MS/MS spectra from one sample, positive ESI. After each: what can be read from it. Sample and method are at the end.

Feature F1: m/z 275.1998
275.1998 999 <C18H27O2+ (precursor)>;
257.1901 234 <C18H25O+ (H2O lost)>;
239.1805 141;
219.1376 72 <C14H19O2+ (C4H8 lost)>;
215.1794 162 <C16H23+ (C2H4O2 lost)>;
193.1220 67 <C12H17O2+ (C6H10 lost)>;
179.1060 114 <C11H15O2+ (C7H12 lost)>;
175.1476 91 <C13H19+>;
167.1059 46 <C10H15O2+>;
161.1323 321 <C12H17+>;
159.1163 115 <C12H15+>;
153.0910 93 <C9H13O2+>;
147.1166 379 <C11H15+>;
145.1006 111 <C11H13+>;
135.1165 245 <C10H15+>;
135.0803 82 <C9H11O+>;
133.1008 315 <C10H13+>;
127.0748 73 <C7H11O2+>;
121.1009 239 <C9H13+>;
119.0853 189 <C9H11+>;
109.1008 204 <C8H13+>;
107.0853 225 <C8H11+>;
105.0698 182 <C8H9+>;
95.0855 246 <C7H11+>;
93.0699 164 <C7H9+>;
91.0541 47 <C7H7+>;
81.0699 195 <C6H9+>;
55.0546 76 <C4H7+>
Result: The ion is C18H27O2+. Likely class: Fatty Acyls. Retention 5.7 min.

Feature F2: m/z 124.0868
124.0869 999 <C6H10N3+ (precursor)>;
116.9717 6;
107.0605 32 <C6H7N2+ (NH3 lost)>;
106.0649 27;
84.0553 5 <C3H6N3+ (C3H4 lost)>;
84.0444 17;
83.0604 75 <C4H7N2+ (C2H3N lost)>;
79.0544 9;
79.0178 6
Result: The ion is C6H10N3+. Likely class: Diazines. Retention 5.9 min.

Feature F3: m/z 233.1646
233.1651 999 <C14H21N2O+ (precursor)>;
190.1600 34;
174.1277 247 <C12H16N+ (C2H5NO lost)>;
162.1275 34 <C11H16N+ (C3H5NO lost)>;
148.1121 144 <C10H14N+ (C4H7NO lost)>;
62.0056 23
Result: The ion is C14H21N2O+. Retention 6.0 min.

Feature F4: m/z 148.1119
148.1117 999 <C10H14N+ (precursor)>;
123.9645 51;
121.0283 91;
120.0810 42 <C8H10N+ (C2H4 lost)>;
105.0698 98 <C8H9+ (C2H5N lost)>;
93.0698 77 <C7H9+ (C3H5N lost)>;
91.0539 46 <C7H7+ (C3H7N lost)>;
74.9524 36
Result: The ion is C10H14N+. Retention 6.3 min.
Possible structures for C10H15NO [M+H-H2O]+ (probability): 16% Hordenine, CN(C)CCc1ccc(O)cc1 | 84% other

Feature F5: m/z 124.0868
124.0872 999 <C6H10N3+ (precursor)>;
116.9723 14;
107.0604 38 <C6H7N2+ (NH3 lost)>;
106.0652 24;
84.0559 14 <C3H6N3+ (C3H4 lost)>;
84.0447 15;
83.0604 60 <C4H7N2+ (C2H3N lost)>;
81.0702 15;
81.0146 12;
79.0546 15;
69.0703 12 <C5H9+ (CHN3 lost)>
Result: The ion is C6H10N3+. Likely class: Diazines. Retention 6.4 min.

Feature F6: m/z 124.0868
124.0868 999 <C6H10N3+ (precursor)>;
107.0603 37 <C6H7N2+ (NH3 lost)>;
106.0651 22;
84.0556 15 <C3H6N3+ (C3H4 lost)>;
84.0445 6;
83.0604 75 <C4H7N2+ (C2H3N lost)>;
81.0699 23;
81.0142 6;
79.0543 13;
79.0180 5
Result: The ion is C6H10N3+. Likely class: Diazines. Retention 6.6 min.

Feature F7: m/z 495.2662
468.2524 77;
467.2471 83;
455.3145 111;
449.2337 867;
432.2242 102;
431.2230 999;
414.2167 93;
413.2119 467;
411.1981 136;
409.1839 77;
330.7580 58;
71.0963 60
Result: No confident match or formula. Retention 6.7 min.

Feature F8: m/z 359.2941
359.2944 999 <C24H39O2+ (precursor)>;
263.1995 92 <C17H27O2+ (C7H12 lost)>;
249.1844 114 <C16H25O2+>;
235.1699 55 <C15H23O2+>;
203.1800 55 <C15H23+>;
195.1375 241 <C12H19O2+>;
189.1633 104 <C14H21+>;
181.1222 146 <C11H17O2+>;
177.1636 123 <C13H21+>;
177.1272 139 <C12H17O+>;
175.1482 100 <C13H19+>;
163.1478 256 <C12H19+>;
161.1327 109 <C12H17+>;
149.1324 643 <C11H17+>;
147.1168 154 <C11H15+>;
135.1166 810 <C10H15+>;
133.1009 159 <C10H13+>;
123.1168 148 <C9H15+>;
121.1011 572 <C9H13+>;
119.0853 150 <C9H11+>;
109.1010 447 <C8H13+>;
107.0854 368 <C8H11+>;
97.1011 109 <C7H13+>;
95.0854 600 <C7H11+>;
93.0698 379 <C7H9+>;
83.0856 180 <C6H11+>;
81.0699 596 <C6H9+>;
67.0546 112 <C5H7+>
Result: Neutral formula C24H40O3 ([M+H-H2O]+); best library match Lithocholic acid, SMILES CC(CCC(=O)O)C1CCC2C3CCC4CC(O)CCC4(C)C3CCC12C. Belongs to Lipids and lipid-like molecules / Steroids and steroid derivatives. Retention 6.8 min.

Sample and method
Sample origin: Rattus
Acquired on: Q Exactive
Preparation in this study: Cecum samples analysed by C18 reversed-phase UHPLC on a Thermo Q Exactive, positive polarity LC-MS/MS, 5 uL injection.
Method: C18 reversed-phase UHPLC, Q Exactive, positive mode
Material: cecum
Data set: SEED - Rat Cecum
